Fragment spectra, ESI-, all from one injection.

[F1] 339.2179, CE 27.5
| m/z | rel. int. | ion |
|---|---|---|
| 195.1392 | 261 | C12H19O2- |
| 277.2177 | 246 | C18H29O2- |
| 295.2280 | 999 | C18H31O3- |
Assignment: The ion is C19H31O5-. Confidence 0.94.

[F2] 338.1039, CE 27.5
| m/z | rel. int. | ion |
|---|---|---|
| 249.0797 | 51 |  |
| 262.0511 | 40 |  |
| 276.0665 | 108 | C17H10NO3- |
| 277.0745 | 356 | C17H11NO3-• |
| 290.0822 | 45 | C18H12NO3- |
| 293.0702 | 77 |  |
| 304.0618 | 87 | C18H10NO4- |
| 305.0699 | 763 | C18H11NO4-• |
| 308.0925 | 132 | C18H14NO4- |
| 320.0932 | 999 | C19H14NO4- |
| 323.1164 | 118 |  |
| 338.1034 | 106 | C19H16NO5- precursor |
Assignment: Ion C19H16NO5-, likely [M-H]- of C19H17NO5; structure open. Confidence 0.99.

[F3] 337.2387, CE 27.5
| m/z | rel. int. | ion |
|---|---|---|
| 72.9930 | 351 | C2HO3- |
| 75.0087 | 216 | C2H3O3- |
| 337.2390 | 999 | C20H33O4- precursor |
Assignment: The ion is C20H33O4-. Confidence 0.99.
Possible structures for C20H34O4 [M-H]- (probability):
20% CC(C)=CCCC(C)=CCCC(C)=CCCCC(O)C(O)C(=O)O
80% other

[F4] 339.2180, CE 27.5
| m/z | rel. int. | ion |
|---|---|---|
| 57.0344 | 33 | C3H5O- |
| 59.0137 | 69 | C2H3O2- |
| 71.0139 | 28 | C3H3O2- |
| 87.0451 | 97 | C4H7O2- |
| 127.0762 | 92 | C7H11O2- |
| 157.0873 | 32 | C8H13O3- |
| 167.1077 | 28 | C10H15O2- |
| 171.1028 | 155 | C9H15O3- |
| 179.1445 | 182 | C12H19O- |
| 195.1393 | 30 | C12H19O2- |
| 197.1549 | 67 | C12H21O2- |
| 211.1347 | 160 | C12H19O3- |
| 223.1341 | 190 | C13H19O3- |
| 241.1453 | 164 | C13H21O4- |
| 251.1648 | 88 | C15H23O3- |
| 277.2162 | 117 |  |
| 295.2280 | 34 | C18H31O3- |
| 339.2179 | 999 | C19H31O5- precursor |
Assignment: The ion is C19H31O5-. Confidence 0.99.

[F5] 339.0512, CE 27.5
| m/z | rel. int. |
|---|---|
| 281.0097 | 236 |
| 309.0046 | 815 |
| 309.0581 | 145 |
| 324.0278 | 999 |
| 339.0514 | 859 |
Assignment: Ion C18H11O7-, likely [M-H]- of C18H12O7; structure open. Confidence 0.99.

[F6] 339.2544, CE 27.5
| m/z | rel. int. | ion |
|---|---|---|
| 277.2538 | 756 | C19H33O- |
| 321.2438 | 265 | C20H33O3- |
| 339.2543 | 999 | C20H35O4- precursor |
Assignment: Ion C20H35O4-, likely [M-H]- of C20H36O4; structure open. Confidence 0.92.

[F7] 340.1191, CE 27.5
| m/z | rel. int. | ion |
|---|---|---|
| 107.0503 | 55 | C7H7O- |
| 122.0372 | 12 |  |
| 123.0451 | 66 | C7H7O2- |
| 135.0453 | 272 | C8H7O2- |
| 161.0245 | 29 | C9H5O3- |
| 162.0326 | 62 | C9H6O3-• |
| 239.0718 | 14 | C15H11O3- |
| 253.0512 | 31 | C15H9O4- |
| 254.0588 | 24 |  |
| 267.0671 | 38 | C16H11O4- |
| 282.0531 | 64 | C16H10O5-• |
| 296.0692 | 12 |  |
| 297.0763 | 14 | C17H13O5- |
| 310.1088 | 148 | C18H16NO4- |
| 312.1247 | 53 | C18H18NO4- |
| 322.1094 | 32 | C19H16NO4- |
| 325.1319 | 124 |  |
| 340.1194 | 999 | C19H18NO5- precursor |
Assignment: Ion C19H18NO5-, likely [M-H]- of C19H19NO5; structure open. Confidence 0.99.

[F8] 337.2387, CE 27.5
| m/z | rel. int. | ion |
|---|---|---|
| 59.0138 | 143 | C2H3O2- |
| 71.0137 | 154 | C3H3O2- |
| 71.0501 | 66 | C4H7O- |
| 73.0295 | 131 | C3H5O2- |
| 75.0085 | 25 | C2H3O3- |
| 83.0502 | 15 | C5H7O- |
| 96.9599 | 16 |  |
| 97.0292 | 51 | C5H5O2- |
| 99.0450 | 27 | C5H7O2- |
| 101.0609 | 95 | C5H9O2- |
| 115.0396 | 17 | C5H7O3- |
| 145.0507 | 172 | C6H9O4- |
| 152.9961 | 18 |  |
| 183.1021 | 44 | C10H15O3- |
| 279.2317 | 26 |  |
| 289.1247 | 14 |  |
| 319.2262 | 117 |  |
| 337.2383 | 999 | C20H33O4- precursor |
Assignment: The ion is C20H33O4-. Confidence 1.00.

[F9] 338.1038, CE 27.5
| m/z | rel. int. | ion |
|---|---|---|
| 262.0522 | 64 |  |
| 276.0677 | 95 | C17H10NO3- |
| 277.0749 | 340 | C17H11NO3-• |
| 304.0610 | 71 | C18H10NO4- |
| 305.0698 | 659 | C18H11NO4-• |
| 320.0932 | 999 | C19H14NO4- |
| 338.1024 | 109 | C19H16NO5- precursor |
Assignment: Ion C19H16NO5-, likely [M-H]- of C19H17NO5; structure open. Confidence 0.99.

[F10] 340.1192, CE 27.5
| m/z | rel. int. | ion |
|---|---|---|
| 107.0502 | 32 | C7H7O- |
| 123.0450 | 58 | C7H7O2- |
| 135.0453 | 256 | C8H7O2- |
| 162.0327 | 81 | C9H6O3-• |
| 239.0714 | 12 | C15H11O3- |
| 253.0515 | 17 | C15H9O4- |
| 267.0668 | 42 | C16H11O4- |
| 282.0544 | 76 | C16H10O5-• |
| 296.0700 | 15 |  |
| 297.0758 | 15 | C17H13O5- |
| 310.1091 | 180 | C18H16NO4- |
| 312.1251 | 43 | C18H18NO4- |
| 322.1088 | 16 | C19H16NO4- |
| 325.1333 | 96 |  |
| 340.1195 | 999 | C19H18NO5- precursor |
Assignment: Ion C19H18NO5-, likely [M-H]- of C19H19NO5; structure open. Confidence 0.99.

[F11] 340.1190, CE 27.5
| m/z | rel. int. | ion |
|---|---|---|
| 87.0451 | 113 | C4H7O2- |
| 125.0971 | 18 |  |
| 137.0245 | 88 | C7H5O3- |
| 152.0478 | 173 | C8H8O3-• |
| 186.1133 | 69 |  |
| 212.1292 | 53 |  |
| 238.0877 | 57 | C15H12NO2- |
| 264.0661 | 63 | C16H10NO3- |
| 281.0693 | 67 | C16H11NO4-• |
| 282.0772 | 82 | C16H12NO4- |
| 291.0532 | 83 |  |
| 292.0617 | 297 | C17H10NO4- |
| 309.0636 | 48 |  |
| 310.0726 | 390 | C17H12NO5- |
| 310.1086 | 31 | C18H16NO4- |
| 324.0879 | 111 | C18H14NO5- |
| 325.0958 | 324 | C18H15NO5-• |
| 340.1192 | 999 | C19H18NO5- precursor |
Assignment: Ion C19H18NO5-, likely [M-H]- of C19H19NO5; structure open. Confidence 0.99.

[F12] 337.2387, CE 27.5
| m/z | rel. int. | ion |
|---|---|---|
| 59.0138 | 999 | C2H3O2- |
| 195.1400 | 44 | C12H19O2- |
| 277.2174 | 702 | C18H29O2- |
| 295.2277 | 389 | C18H31O3- |
| 337.2388 | 242 | C20H33O4- precursor |
Assignment: The ion is C20H33O4-. Confidence 1.00.

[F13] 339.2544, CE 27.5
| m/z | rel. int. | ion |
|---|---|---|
| 59.0138 | 999 | C2H3O2- |
| 163.1127 | 121 | C11H15O- |
| 279.2328 | 803 | C18H31O2- |
| 283.1702 | 40 |  |
| 297.2435 | 243 | C18H33O3- |
Assignment: The ion is C20H35O4-. Confidence 1.00.

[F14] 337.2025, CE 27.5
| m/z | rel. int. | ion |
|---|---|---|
| 121.1020 | 71 | C9H13- |
| 171.1027 | 179 | C9H15O3- |
| 183.1393 | 170 | C11H19O2- |
| 195.1388 | 47 | C12H19O2- |
| 223.1334 | 48 | C13H19O3- |
| 275.2022 | 293 | C18H27O2- |
| 293.2127 | 999 | C18H29O3- |
Assignment: Ion C19H29O5-, likely [M-H]- of C19H30O5; structure open. Confidence 0.96.

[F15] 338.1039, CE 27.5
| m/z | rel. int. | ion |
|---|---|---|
| 280.0626 | 50 | C16H10NO4- |
| 308.0569 | 999 | C17H10NO5- |
| 323.0799 | 123 | C18H13NO5-• |
| 338.1039 | 440 | C19H16NO5- precursor |
Assignment: Ion C19H16NO5-, likely [M-H]- of C19H17NO5; structure open. Confidence 0.99.

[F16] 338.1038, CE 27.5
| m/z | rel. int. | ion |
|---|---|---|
| 276.0673 | 90 | C17H10NO3- |
| 277.0747 | 373 | C17H11NO3-• |
| 290.0824 | 58 | C18H12NO3- |
| 304.0618 | 74 | C18H10NO4- |
| 305.0696 | 678 | C18H11NO4-• |
| 320.0931 | 999 | C19H14NO4- |
| 338.1035 | 114 | C19H16NO5- precursor |
Assignment: Ion C19H16NO5-, likely [M-H]- of C19H17NO5; structure open. Confidence 0.99.

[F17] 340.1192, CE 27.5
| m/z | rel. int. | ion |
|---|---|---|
| 107.0502 | 37 | C7H7O- |
| 123.0452 | 85 | C7H7O2- |
| 135.0452 | 282 | C8H7O2- |
| 150.0927 | 15 | C9H12NO- |
| 161.0245 | 25 | C9H5O3- |
| 162.0323 | 57 | C9H6O3-• |
| 225.0569 | 15 |  |
| 239.0719 | 24 | C15H11O3- |
| 253.0509 | 32 | C15H9O4- |
| 267.0666 | 30 | C16H11O4- |
| 282.0535 | 69 | C16H10O5-• |
| 296.0692 | 20 |  |
| 297.0775 | 20 | C17H13O5- |
| 310.1087 | 28 | C18H16NO4- |
| 312.1252 | 43 | C18H18NO4- |
| 322.1095 | 26 | C19H16NO4- |
| 325.1321 | 19 |  |
| 340.1194 | 999 | C19H18NO5- precursor |
Assignment: Ion C19H18NO5-, likely [M-H]- of C19H19NO5; structure open. Confidence 0.99.

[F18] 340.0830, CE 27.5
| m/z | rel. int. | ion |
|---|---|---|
| 238.0512 | 530 | C14H8NO3- |
| 253.0747 | 999 | C15H11NO3-• |
| 268.0978 | 145 | C16H14NO3- |
| 297.0646 | 45 |  |
| 310.1080 | 130 |  |
| 312.0880 | 242 | C17H14NO5- |
| 325.1311 | 81 |  |
| 340.0833 | 349 | C18H14NO6- precursor |
Assignment: The ion is C18H14NO6-. Confidence 0.98.

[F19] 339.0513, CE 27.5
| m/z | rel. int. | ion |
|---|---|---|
| 253.0509 | 19 | C15H9O4- |
| 267.0671 | 10 | C16H11O4- |
| 268.0374 | 9 |  |
| 269.0469 | 10 | C15H9O5- |
| 295.0254 | 28 |  |
| 295.0604 | 42 | C17H11O5- |
| 296.0324 | 98 |  |
| 297.0406 | 221 | C16H9O6- |
| 311.0566 | 19 | C17H11O6- |
| 321.0414 | 64 |  |
| 324.0278 | 19 |  |
| 339.0513 | 999 | C18H11O7- precursor |
Assignment: Ion C18H11O7-, likely [M-H]- of C18H12O7; structure open. Confidence 1.00.
Possible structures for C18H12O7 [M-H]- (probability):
30% Versicolorin B, O=C1c2cc(O)cc(O)c2C(=O)c2c1cc1c(c2O)C2CCOC2O1
70% other

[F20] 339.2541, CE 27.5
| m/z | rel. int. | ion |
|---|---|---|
| 57.0345 | 304 | C3H5O- |
| 163.1131 | 76 | C11H15O- |
| 237.2221 | 103 | C16H29O- |
| 279.2329 | 699 | C18H31O2- |
| 295.2645 | 999 | C19H35O2- |
| 339.2558 | 607 | C20H35O4- precursor |
Assignment: The ion is C20H35O4-. Confidence 1.00.

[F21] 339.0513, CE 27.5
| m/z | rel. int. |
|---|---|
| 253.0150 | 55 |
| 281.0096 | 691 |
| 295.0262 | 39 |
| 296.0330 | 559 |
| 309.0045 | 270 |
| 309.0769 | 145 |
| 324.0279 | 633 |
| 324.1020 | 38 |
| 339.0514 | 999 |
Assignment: Ion C18H11O7-, likely [M-H]- of C18H12O7; structure open. Confidence 0.98.

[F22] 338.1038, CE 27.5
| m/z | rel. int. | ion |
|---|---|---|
| 278.1395 | 44 |  |
| 280.0614 | 55 | C16H10NO4- |
| 308.0236 | 48 |  |
| 308.0567 | 999 | C17H10NO5- |
| 323.0793 | 132 | C18H13NO5-• |
| 338.1039 | 434 | C19H16NO5- precursor |
Assignment: Ion C19H16NO5-, likely [M-H]- of C19H17NO5; structure open. Confidence 0.98.

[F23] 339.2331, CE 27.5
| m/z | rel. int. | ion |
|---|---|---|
| 106.0425 | 7 |  |
| 163.1129 | 154 | C11H15O- |
| 175.1127 | 8 | C12H15O- |
| 176.1204 | 18 | C12H16O-• |
| 177.1284 | 27 | C12H17O- |
| 190.0999 | 7 |  |
| 208.1107 | 17 |  |
| 281.1538 | 9 | C19H21O2- |
| 282.1628 | 48 | C19H22O2-• |
| 283.1703 | 61 | C19H23O2- |
| 339.2330 | 999 | C23H31O2- precursor |
Assignment: Ion C23H31O2-, likely [M-H]- of C23H32O2; structure open. Confidence 0.99.
Possible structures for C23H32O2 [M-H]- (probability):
22% 2,2`-Methylenebis(6-tert-butyl-p-cresol), Cc1cc(Cc2cc(C)cc(C(C)(C)C)c2O)c(O)c(C(C)(C)C)c1
10% Cc1cc(O)c(C(C)(C)C)cc1Cc1cc(C(C)(C)C)c(O)cc1C
9% Cc1ccc(Cc2ccc(C)c(O)c2C(C)(C)C)c(C(C)(C)C)c1O
4% Cc1cc(Cc2cc(C)c(O)c(C(C)(C)C)c2)cc(C(C)(C)C)c1O
4% 2-[(2-hydroxy-5-pentylphenyl)methyl]-4-pentylphenol, CCCCCc1ccc(O)c(Cc2cc(CCCCC)ccc2O)c1
51% other

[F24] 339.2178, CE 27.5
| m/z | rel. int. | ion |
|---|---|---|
| 155.1082 | 87 | C9H15O2- |
| 169.1233 | 97 | C10H17O2- |
| 178.0999 | 51 |  |
| 235.1345 | 144 | C14H19O3- |
| 237.1495 | 999 | C14H21O3- |
| 253.1435 | 67 |  |
| 321.2074 | 739 | C19H29O4- |
| 339.2186 | 150 | C19H31O5- precursor |
Assignment: The ion is C19H31O5-. Confidence 1.00.

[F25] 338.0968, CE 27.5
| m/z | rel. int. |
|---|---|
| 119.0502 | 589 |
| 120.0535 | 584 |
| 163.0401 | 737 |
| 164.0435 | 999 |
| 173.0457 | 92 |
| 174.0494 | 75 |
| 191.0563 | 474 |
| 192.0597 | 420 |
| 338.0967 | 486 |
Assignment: No annotation.

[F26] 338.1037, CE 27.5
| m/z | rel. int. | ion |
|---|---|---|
| 280.0612 | 62 | C16H10NO4- |
| 308.0568 | 999 | C17H10NO5- |
| 323.0804 | 123 | C18H13NO5-• |
| 338.1037 | 431 | C19H16NO5- precursor |
Assignment: Ion C19H16NO5-, likely [M-H]- of C19H17NO5; structure open. Confidence 0.99.

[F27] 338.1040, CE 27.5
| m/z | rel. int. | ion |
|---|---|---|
| 250.0877 | 133 | C16H12NO2- |
| 280.0616 | 116 | C16H10NO4- |
| 294.0775 | 125 | C17H12NO4- |
| 295.0853 | 323 | C17H13NO4-• |
| 305.0706 | 23 |  |
| 308.0567 | 66 | C17H10NO5- |
| 310.1095 | 28 | C18H16NO4- |
| 322.0721 | 91 | C18H12NO5- |
| 338.1039 | 999 | C19H16NO5- precursor |
Assignment: Ion C19H16NO5-, likely [M-H]- of C19H17NO5; structure open. Confidence 0.99.

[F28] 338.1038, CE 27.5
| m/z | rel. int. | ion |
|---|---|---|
| 280.0616 | 72 | C16H10NO4- |
| 293.0334 | 497 |  |
| 308.0567 | 999 | C17H10NO5- |
| 323.0803 | 374 | C18H13NO5-• |
| 338.1035 | 758 | C19H16NO5- precursor |
Assignment: Ion C19H16NO5-, likely [M-H]- of C19H17NO5; structure open. Confidence 0.95.

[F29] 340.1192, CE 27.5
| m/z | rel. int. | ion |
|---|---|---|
| 107.0503 | 64 | C7H7O- |
| 123.0449 | 58 | C7H7O2- |
| 135.0453 | 285 | C8H7O2- |
| 161.0244 | 29 | C9H5O3- |
| 162.0324 | 66 | C9H6O3-• |
| 178.0880 | 12 | C10H12NO2- |
| 251.0708 | 12 | C16H11O3- |
| 253.0512 | 27 | C15H9O4- |
| 267.0673 | 13 | C16H11O4- |
| 281.0468 | 12 | C16H9O5- |
| 282.0540 | 67 | C16H10O5-• |
| 295.0595 | 13 |  |
| 310.1073 | 34 |  |
| 312.1237 | 37 | C18H18NO4- |
| 322.1089 | 41 | C19H16NO4- |
| 340.1194 | 999 | C19H18NO5- precursor |
Assignment: Ion C19H18NO5-, likely [M-H]- of C19H19NO5; structure open. Confidence 0.99.

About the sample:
Source given for the study: Coptis chinensis
Mass spectrometer: Q Exactive
Title: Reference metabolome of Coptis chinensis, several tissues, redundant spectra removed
